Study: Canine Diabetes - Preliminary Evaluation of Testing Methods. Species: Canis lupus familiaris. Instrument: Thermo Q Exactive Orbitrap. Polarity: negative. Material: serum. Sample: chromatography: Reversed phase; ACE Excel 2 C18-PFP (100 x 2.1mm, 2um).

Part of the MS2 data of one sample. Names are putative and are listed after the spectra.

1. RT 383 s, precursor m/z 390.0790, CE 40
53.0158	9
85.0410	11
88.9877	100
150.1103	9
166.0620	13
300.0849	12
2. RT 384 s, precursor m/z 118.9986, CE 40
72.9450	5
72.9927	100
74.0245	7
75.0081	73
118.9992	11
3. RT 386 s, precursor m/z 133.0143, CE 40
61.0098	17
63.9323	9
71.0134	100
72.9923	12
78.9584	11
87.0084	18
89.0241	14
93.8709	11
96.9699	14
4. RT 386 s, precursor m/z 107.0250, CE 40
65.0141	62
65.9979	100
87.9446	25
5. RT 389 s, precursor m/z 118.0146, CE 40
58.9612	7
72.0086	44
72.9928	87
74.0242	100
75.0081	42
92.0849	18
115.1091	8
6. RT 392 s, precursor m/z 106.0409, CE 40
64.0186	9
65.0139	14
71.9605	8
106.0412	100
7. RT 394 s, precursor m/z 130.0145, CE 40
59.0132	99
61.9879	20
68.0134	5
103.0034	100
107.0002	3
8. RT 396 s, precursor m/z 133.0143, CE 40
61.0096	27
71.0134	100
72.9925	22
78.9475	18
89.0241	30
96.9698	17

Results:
1 (390.0790): Not annotated.
2 (118.9986): Ion formula C3H3O5-; adduct and structure open. (p = 1.00)
3 (133.0143): Ion formula C4H5O5-; adduct and structure open. (p = 1.00)
4 (107.0250): Likely formula C5H4N2O ([M-H]-, ion C5H3N2O-). (p = 0.93)
5 (118.0146): Ion formula C3H4NO4-; adduct and structure open. (p = 1.00)
6 (106.0409): Likely formula C5H5N3 ([M-H]-, ion C5H4N3-). (p = 0.92)
7 (130.0145): Ion formula C4H4NO4-; adduct and structure open.
8 (133.0143): Ion formula C4H5O5-; adduct and structure open. (p = 1.00)
